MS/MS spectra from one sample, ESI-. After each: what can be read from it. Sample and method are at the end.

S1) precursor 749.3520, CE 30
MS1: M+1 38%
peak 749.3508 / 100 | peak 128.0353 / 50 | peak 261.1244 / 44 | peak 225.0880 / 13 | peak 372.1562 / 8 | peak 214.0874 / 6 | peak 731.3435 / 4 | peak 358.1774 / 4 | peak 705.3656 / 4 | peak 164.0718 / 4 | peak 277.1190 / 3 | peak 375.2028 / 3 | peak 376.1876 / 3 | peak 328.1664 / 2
C38H49N6O10-; most likely C38H50N6O10 as [M-H]-. No structure assigned. Likely class: Carboxylic acids and derivatives. Retention 3.7 min.
Ranked candidates for C38H50N6O10 [M-H]-: CC(C)C(NC(=O)C1CCCN1C(=O)C(N)Cc1ccc(O)cc1)C(=O)NC(CCC(=O)O)C(=O)N1CCCC1C(=O)NC(Cc1ccccc1)C(=O)O, p=47%; CC(C)C(NC(=O)C(N)Cc1ccc(O)cc1)C(=O)N1CCCC1C(=O)NC(CCC(=O)O)C(=O)N1CCCC1C(=O)NC(Cc1ccccc1)C(=O)O, p=10%; none of these, p=43%

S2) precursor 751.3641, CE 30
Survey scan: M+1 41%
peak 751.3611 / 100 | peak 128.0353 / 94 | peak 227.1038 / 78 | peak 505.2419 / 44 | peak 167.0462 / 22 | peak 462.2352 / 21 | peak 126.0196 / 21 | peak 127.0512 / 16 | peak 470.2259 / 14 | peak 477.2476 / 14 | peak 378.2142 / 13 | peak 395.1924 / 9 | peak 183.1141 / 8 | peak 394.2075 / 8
C33H51N8O12-; most likely C33H52N8O12 as [M-H]-. No structure assigned. Retention 3.6 min.

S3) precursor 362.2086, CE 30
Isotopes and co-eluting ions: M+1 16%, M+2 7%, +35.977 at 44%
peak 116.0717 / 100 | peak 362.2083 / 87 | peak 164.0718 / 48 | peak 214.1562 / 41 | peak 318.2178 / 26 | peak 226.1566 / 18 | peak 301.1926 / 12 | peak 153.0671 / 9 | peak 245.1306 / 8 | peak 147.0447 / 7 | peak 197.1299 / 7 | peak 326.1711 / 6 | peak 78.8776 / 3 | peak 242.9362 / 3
Assigned ions: 318.2178 C18H28N3O2-, 214.1562 C10H20N3O2-, 164.0718 C9H10NO2-, 116.0717 C5H10NO2-. Formula C19H29N3O4 ([M-H]-), rings plus double bonds: 7. No structure assigned. Retention 3.6 min.

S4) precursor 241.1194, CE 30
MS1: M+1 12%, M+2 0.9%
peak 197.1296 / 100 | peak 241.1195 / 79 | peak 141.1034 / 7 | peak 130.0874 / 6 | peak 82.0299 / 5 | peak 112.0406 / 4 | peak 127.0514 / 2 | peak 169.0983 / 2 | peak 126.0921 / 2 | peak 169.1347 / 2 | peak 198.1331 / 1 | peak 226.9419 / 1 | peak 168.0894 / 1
Assigned ions: 197.1296 C10H17N2O2-, 141.1034 C7H13N2O-, 130.0874 C6H12NO2-. Ion formula C11H17N2O4-; adduct and structure open. Likely class: Carboxylic acids and derivatives. Possibly formed in the source. Retention 3.6 min.

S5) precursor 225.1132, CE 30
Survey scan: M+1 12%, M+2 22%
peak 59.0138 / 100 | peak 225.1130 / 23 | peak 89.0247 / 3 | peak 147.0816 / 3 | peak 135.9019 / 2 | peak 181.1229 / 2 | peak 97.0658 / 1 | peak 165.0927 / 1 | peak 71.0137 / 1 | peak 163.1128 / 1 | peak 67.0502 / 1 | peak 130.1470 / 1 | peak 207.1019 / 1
C12H17O4-; most likely C12H18O4 as [M-H]-. No structure assigned. Retention 3.7 min.
Ranked candidates for C12H18O4 [M-H]-: 12-hydroxyjasmonic acid, O=C(O)CC1CCC(=O)C1CC=CCCO, p=42%; 4'-hydroxyjasmonic acid, CC(O)C=CCC1C(=O)CCC1CC(=O)O, p=6%; none of these, p=52%

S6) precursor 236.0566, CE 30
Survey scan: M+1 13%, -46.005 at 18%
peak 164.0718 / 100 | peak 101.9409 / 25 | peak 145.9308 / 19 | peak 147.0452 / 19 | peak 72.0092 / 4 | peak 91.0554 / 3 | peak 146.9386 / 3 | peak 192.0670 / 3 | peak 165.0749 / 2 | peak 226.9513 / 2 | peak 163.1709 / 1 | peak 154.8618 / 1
Ion formula C11H10NO5-; adduct and structure open. Likely class: Carboxylic acids and derivatives. Retention 3.6 min.

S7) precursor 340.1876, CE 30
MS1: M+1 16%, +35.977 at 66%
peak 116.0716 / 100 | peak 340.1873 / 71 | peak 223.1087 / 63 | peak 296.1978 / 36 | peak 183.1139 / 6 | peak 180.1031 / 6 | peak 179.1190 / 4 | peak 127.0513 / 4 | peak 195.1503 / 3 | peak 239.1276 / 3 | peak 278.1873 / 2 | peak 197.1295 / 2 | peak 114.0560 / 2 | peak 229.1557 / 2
Ion formula C16H26N3O5-; adduct and structure open. Retention 3.7 min.

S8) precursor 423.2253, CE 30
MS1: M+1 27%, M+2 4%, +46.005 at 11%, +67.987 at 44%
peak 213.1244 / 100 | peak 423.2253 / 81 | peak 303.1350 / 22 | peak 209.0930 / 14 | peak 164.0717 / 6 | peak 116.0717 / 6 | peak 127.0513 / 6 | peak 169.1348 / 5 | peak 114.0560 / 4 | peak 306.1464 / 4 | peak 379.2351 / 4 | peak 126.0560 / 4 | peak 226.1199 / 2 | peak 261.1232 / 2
C20H31N4O6-; most likely C20H32N4O6 as [M-H]-. No structure assigned. Likely class: Polypeptides. Retention 3.6 min.
Ranked candidates for C20H32N4O6 [M-H]-: CC(C)C(NC(=O)C1CCCN1C(=O)C(NC(=O)C1CCC(=O)N1)C(C)C)C(=O)O (in silico), p=15%; CCCC(NC(=O)C1CCC(=O)N1)C(=O)N1CCCC1C(=O)NC(C(=O)O)C(C)C (in silico), p=3%; none of these, p=82%

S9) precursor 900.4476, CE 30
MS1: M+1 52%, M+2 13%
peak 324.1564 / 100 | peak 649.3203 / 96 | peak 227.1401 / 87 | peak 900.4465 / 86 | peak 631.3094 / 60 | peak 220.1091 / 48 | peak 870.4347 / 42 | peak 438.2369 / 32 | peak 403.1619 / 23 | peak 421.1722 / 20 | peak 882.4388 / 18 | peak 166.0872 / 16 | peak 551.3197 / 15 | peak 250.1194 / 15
Main product ions: 882.4388 C42H60N9O12-, 870.4347 C41H60N9O12-, 649.3203 C30H45N6O10-, 324.1564 C15H22N3O5-, 227.1401 C11H19N2O3-, 220.1091 C11H14N3O2-. C42H62N9O13-; most likely C42H63N9O13 as [M-H]-. No structure assigned. Retention 3.7 min.

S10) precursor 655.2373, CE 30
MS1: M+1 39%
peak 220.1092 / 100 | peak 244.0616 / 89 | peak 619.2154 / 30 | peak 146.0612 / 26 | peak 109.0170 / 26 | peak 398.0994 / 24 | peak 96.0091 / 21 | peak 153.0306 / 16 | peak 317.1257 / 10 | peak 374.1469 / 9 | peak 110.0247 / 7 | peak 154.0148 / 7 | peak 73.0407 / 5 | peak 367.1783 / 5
Fragment formulas: 619.2154 C30H31N6O9-, 244.0616 C13H10NO4-, 220.1092 C11H14N3O2-, 146.0612 C9H8NO-. C30H35N6O11-; most likely C30H36N6O11 as [M-H]-. No structure assigned. Likely class: Polypeptides. Retention 3.6 min.
Ranked candidates for C30H36N6O11 [M-H]-: NCC(=O)NC(Cc1ccccc1)C(=O)NC(CC(=O)O)C(=O)NCC(=O)NC(CC(=O)O)C(=O)NC(Cc1ccccc1)C(=O)O (in silico), p=21%; none of these, p=79%

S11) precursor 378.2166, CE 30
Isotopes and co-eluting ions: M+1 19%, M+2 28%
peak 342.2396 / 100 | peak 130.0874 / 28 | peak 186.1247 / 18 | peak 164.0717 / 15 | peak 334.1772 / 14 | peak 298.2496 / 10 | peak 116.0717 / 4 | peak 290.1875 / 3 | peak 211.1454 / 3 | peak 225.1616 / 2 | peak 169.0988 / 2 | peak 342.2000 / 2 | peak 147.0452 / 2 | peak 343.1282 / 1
Main product ions: 342.2396 C17H32N3O4-, 186.1247 C8H16N3O2-, 130.0874 C6H12NO2-. C17H33ClN3O4-; most likely C17H33N3O4 as [M+Cl]-. No structure assigned. Likely class: Polypeptides. Retention 3.6 min.

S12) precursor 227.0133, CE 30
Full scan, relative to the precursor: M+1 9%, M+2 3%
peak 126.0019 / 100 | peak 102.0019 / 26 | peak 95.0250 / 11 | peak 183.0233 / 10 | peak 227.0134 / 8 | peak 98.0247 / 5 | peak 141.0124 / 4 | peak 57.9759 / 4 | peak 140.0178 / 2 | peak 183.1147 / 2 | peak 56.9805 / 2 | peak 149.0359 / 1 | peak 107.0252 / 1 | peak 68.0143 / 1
C8H7N2O4S-; most likely C8H8N2O4S as [M-H]-. No structure assigned. Retention 3.6 min.

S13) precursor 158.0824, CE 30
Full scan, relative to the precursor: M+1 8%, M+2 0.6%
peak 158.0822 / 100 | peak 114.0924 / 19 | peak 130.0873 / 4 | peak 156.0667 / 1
C7H12NO3-; most likely C7H13NO3 as [M-H]-. No structure assigned. Likely class: Carboxylic acids and derivatives. Retention 3.6 min.
Ranked candidates for C7H13NO3 [M-H]-: 2-formamido-4-methylpentanoic acid, CC(C)CC(NC=O)C(=O)O, p=10%; 2-formamido-3-methylpentanoic acid, CCC(C)C(NC=O)C(=O)O, p=10%; 3-amino-5-methyl-2-oxohexanoic acid, CC(C)CC(N)C(=O)C(=O)O, p=9%; 2-[formyl(methyl)amino]pentanoic acid, CCCC(C(=O)O)N(C)C=O, p=5%; none of these, p=66%

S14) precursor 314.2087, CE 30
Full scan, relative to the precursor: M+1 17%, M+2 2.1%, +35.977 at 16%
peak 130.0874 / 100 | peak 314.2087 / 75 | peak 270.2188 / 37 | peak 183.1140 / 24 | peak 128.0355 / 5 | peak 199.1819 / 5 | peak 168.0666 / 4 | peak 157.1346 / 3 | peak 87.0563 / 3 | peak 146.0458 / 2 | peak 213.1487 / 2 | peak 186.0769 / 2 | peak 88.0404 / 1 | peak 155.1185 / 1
Ion formula C15H28N3O4-; adduct and structure open. Retention 3.6 min.

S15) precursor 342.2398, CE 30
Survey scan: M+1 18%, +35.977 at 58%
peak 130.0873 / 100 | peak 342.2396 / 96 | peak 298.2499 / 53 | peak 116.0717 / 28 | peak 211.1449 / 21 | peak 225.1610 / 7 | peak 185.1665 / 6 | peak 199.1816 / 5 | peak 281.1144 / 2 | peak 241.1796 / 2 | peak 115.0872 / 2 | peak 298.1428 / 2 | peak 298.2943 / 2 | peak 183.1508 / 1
Ion formula C17H32N3O4-; adduct and structure open. Likely class: Polypeptides. Possibly an in-source product of S11. Retention 3.6 min.

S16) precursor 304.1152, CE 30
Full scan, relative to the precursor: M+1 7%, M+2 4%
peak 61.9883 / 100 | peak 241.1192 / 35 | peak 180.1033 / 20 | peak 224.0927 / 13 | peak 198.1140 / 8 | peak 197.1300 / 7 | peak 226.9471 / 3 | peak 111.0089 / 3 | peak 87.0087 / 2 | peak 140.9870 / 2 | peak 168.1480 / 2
Fragment formulas: 198.1140 C10H16NO3-, 180.1033 C10H14NO2-. Tentative composition C11H18N3O7-. Likely class: Carboxylic acids and derivatives. Retention 3.6 min.

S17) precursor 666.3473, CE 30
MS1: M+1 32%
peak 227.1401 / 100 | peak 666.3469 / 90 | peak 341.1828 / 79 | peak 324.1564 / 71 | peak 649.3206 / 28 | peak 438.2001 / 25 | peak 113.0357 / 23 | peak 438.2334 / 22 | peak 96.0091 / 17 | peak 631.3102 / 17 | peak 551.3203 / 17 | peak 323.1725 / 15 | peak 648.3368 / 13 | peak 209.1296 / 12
Peaks explained: 324.1564 C15H22N3O5-, 227.1401 C11H19N2O3-. C30H48N7O10-; most likely C30H49N7O10 as [M-H]-. No structure assigned. Retention 3.6 min.

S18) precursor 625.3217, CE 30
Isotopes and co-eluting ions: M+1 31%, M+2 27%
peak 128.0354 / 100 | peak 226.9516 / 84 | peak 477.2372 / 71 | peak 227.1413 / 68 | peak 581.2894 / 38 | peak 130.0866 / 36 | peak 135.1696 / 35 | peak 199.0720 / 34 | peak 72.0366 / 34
No annotation. Retention 3.7 min.

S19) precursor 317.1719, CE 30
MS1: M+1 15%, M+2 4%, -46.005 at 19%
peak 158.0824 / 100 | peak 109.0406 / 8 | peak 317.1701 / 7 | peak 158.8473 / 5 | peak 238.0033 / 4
Ion formula C14H25N2O6-; adduct and structure open. Likely class: Carboxylic acids and derivatives. Retention 3.6 min.

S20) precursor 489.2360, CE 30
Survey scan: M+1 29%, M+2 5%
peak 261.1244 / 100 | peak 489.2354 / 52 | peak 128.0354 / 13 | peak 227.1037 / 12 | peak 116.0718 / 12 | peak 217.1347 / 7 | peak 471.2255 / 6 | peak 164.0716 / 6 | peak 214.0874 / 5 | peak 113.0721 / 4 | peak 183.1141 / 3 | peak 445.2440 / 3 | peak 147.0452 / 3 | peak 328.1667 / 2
C24H33N4O7-; most likely C24H34N4O7 as [M-H]-. No structure assigned. Retention 3.6 min.
Ranked candidates for C24H34N4O7 [M-H]-: CC(C)C(N)C(=O)NC(CCC(=O)O)C(=O)N1CCCC1C(=O)NC(Cc1ccccc1)C(=O)O (in silico), p=21%; none of these, p=79%

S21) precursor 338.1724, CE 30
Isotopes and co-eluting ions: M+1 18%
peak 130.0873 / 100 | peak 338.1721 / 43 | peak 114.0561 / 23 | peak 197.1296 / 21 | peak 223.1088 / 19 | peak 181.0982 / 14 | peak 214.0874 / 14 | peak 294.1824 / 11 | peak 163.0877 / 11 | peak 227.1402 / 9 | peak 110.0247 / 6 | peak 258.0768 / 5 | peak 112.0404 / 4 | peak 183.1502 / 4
C16H24N3O5-; most likely C16H25N3O5 as [M-H]-. No structure assigned. Retention 3.6 min.

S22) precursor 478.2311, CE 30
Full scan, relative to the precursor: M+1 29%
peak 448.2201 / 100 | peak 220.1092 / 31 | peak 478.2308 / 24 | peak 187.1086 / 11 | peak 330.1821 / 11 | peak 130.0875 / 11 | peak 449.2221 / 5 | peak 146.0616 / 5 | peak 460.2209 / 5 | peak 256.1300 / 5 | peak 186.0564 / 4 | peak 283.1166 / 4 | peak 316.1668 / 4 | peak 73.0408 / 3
C22H32N5O7-; most likely C22H33N5O7 as [M-H]-. No structure assigned. Likely class: Polypeptides. Retention 3.6 min.

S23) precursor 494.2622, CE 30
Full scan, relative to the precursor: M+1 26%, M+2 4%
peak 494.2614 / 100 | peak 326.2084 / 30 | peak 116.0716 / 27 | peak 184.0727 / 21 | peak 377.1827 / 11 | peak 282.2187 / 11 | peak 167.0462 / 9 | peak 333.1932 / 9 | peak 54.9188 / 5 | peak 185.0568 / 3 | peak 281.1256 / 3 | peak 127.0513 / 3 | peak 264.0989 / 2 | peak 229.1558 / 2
C23H36N5O7-; most likely C23H37N5O7 as [M-H]-. No structure assigned. Likely class: Polypeptides. Retention 3.7 min.

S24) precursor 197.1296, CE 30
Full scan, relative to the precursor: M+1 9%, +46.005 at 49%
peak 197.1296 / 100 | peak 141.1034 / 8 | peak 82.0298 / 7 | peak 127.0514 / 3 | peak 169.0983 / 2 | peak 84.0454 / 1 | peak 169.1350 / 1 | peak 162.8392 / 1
Ion formula C10H17N2O2-; adduct and structure open. Likely class: Carboxylic acids and derivatives. Possibly formed in the source. Retention 3.6 min.

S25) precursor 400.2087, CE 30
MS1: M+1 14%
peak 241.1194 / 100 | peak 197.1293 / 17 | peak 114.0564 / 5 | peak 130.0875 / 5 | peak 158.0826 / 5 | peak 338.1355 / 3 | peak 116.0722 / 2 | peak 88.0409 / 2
Fragment formulas: 241.1194 C11H17N2O4-, 197.1293 C10H17N2O2-, 158.0826 C7H12NO3-, 130.0875 C6H12NO2-, 114.0564 C5H8NO2-. C18H30N3O7-; most likely C18H31N3O7 as [M-H]-. No structure assigned. Retention 3.6 min.

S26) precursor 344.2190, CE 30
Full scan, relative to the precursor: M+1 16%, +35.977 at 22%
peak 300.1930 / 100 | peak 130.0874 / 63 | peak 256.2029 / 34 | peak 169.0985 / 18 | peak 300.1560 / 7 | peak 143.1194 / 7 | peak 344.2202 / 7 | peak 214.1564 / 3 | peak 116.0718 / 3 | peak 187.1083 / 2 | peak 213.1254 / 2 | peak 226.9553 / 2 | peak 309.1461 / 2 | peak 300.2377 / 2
Fragments: 300.1930 C14H26N3O4-, 256.2029 C13H26N3O2-, 169.0985 C8H13N2O2-, 130.0874 C6H12NO2-. C16H30N3O5-; most likely C16H31N3O5 as [M-H]-. No structure assigned. Retention 3.6 min.

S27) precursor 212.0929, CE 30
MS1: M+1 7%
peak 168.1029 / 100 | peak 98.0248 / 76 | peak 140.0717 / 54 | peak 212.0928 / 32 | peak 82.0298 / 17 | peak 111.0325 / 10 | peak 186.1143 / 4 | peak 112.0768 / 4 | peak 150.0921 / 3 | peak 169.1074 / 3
Peaks explained: 168.1029 C9H14NO2-, 140.0717 C7H10NO2-, 98.0248 C4H4NO2-, 82.0298 C4H4NO-. Ion formula C10H14NO4-; adduct and structure open. Likely class: Carboxylic acids and derivatives. Retention 3.7 min.

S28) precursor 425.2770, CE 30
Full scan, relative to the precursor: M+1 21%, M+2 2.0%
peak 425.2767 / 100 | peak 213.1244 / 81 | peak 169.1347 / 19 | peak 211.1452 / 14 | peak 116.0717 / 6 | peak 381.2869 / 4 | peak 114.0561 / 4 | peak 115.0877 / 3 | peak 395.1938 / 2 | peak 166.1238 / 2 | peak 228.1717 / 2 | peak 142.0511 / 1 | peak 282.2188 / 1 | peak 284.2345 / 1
Main product ions: 381.2869 C20H37N4O3-, 213.1244 C10H17N2O3-, 211.1452 C11H19N2O2-, 169.1347 C9H17N2O-, 116.0717 C5H10NO2-, 114.0561 C5H8NO2-. C21H37N4O5-; most likely C21H38N4O5 as [M-H]-. No structure assigned. Likely class: Polypeptides. Retention 3.6 min.
Ranked candidates for C21H38N4O5 [M-H]-: CC(C)CC(NC(=O)C(N)C(C)C)C(=O)N1CCCC1C(=O)NC(C(=O)O)C(C)C, p=10%; CCC(C)C(NC(=O)C(N)C(C)C)C(=O)N1CCCC1C(=O)NC(C(=O)O)C(C)C (in silico), p=9%; none of these, p=81%

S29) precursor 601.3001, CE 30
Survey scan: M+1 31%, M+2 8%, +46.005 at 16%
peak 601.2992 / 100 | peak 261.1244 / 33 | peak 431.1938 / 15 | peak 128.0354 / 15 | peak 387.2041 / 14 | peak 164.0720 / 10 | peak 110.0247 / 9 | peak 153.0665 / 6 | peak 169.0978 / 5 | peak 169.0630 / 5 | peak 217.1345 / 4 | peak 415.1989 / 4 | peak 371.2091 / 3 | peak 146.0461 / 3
C29H41N6O8-; most likely C29H42N6O8 as [M-H]-. No structure assigned. Retention 3.6 min.

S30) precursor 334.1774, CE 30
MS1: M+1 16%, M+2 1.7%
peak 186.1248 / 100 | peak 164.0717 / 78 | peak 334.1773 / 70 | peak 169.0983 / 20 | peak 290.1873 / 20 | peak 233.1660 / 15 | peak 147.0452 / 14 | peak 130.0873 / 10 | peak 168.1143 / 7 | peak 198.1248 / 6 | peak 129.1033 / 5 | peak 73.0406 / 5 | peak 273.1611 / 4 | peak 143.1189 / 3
Main product ions: 290.1873 C16H24N3O2-, 233.1660 C14H21N2O-, 186.1248 C8H16N3O2-, 169.0983 C8H13N2O2-, 164.0717 C9H10NO2-, 147.0452 C9H7O2-. C17H24N3O4-; most likely C17H25N3O4 as [M-H]-. No structure assigned. Retention 3.7 min.
Ranked candidates for C17H25N3O4 [M-H]-: Gly-Leu-Phe, CC(C)CC(NC(=O)CN)C(=O)NC(Cc1ccccc1)C(=O)O, p=8%; Gly-Ile-Phe, CCC(C)C(NC(=O)CN)C(=O)NC(Cc1ccccc1)C(=O)O, p=4%; none of these, p=88%

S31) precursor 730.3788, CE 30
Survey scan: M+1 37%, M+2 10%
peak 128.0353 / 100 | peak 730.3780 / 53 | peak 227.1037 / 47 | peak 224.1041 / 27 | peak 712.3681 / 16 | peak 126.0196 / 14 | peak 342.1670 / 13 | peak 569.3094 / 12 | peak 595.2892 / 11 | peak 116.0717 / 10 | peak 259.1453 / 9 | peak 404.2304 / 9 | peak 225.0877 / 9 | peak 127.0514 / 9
C35H52N7O10-; most likely C35H53N7O10 as [M-H]-. No structure assigned. Likely class: Carboxylic acids and derivatives. Retention 3.6 min.

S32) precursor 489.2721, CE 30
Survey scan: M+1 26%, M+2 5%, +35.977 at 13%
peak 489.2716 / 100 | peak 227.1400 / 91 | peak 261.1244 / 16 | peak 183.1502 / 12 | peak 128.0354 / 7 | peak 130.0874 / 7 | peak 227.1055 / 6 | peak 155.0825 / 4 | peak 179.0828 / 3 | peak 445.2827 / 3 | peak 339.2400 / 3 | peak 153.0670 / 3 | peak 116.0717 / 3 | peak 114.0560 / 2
Assigned ions: 261.1244 C14H17N2O3-, 227.1400 C11H19N2O3-, 183.1502 C10H19N2O-. C25H37N4O6-; most likely C25H38N4O6 as [M-H]-. No structure assigned. Retention 3.6 min.
Ranked candidates for C25H38N4O6 [M-H]-: tyrosyl-l-valyl-l-prolyl-l-leucine, CC(C)CC(NC(=O)C1CCCN1C(=O)C(NC(=O)C(N)Cc1ccc(O)cc1)C(C)C)C(=O)O, p=20%; CCC(C)C(NC(=O)C1CCCN1C(=O)C(NC(=O)C(N)Cc1ccc(O)cc1)C(C)C)C(=O)O (in silico), p=6%; none of these, p=74%

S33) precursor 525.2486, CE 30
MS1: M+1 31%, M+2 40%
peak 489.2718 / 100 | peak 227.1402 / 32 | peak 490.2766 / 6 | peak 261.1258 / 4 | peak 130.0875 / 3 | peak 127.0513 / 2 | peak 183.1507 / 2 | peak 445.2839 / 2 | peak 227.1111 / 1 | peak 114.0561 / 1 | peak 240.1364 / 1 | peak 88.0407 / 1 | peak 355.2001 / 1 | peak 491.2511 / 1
C25H38ClN4O6-; most likely C25H38N4O6 as [M+Cl]-. No structure assigned. Retention 3.6 min.
Ranked candidates for C25H38N4O6 [M+Cl]-: tyrosyl-l-valyl-l-prolyl-l-leucine, CC(C)CC(NC(=O)C1CCCN1C(=O)C(NC(=O)C(N)Cc1ccc(O)cc1)C(C)C)C(=O)O, p=10%; CCC(C)C(NC(=O)C1CCCN1C(=O)C(NC(=O)C(N)Cc1ccc(O)cc1)C(C)C)C(=O)O (in silico), p=5%; none of these, p=85%

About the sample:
Organism or sample type: Lacticaseibacillus casei
Acquired on: Thermo Orbitrap Exploris 120
Study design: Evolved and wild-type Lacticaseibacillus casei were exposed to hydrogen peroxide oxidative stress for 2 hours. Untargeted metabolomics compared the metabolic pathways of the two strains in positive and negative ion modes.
Treatment: hydrogen peroxide oxidative stress
Method: negative ion mode, reversed phase
Dose: 1.5 mM
Material: bacterial cells
Time: 2 hours
Genotype: wild type
Medium: MRS
Study: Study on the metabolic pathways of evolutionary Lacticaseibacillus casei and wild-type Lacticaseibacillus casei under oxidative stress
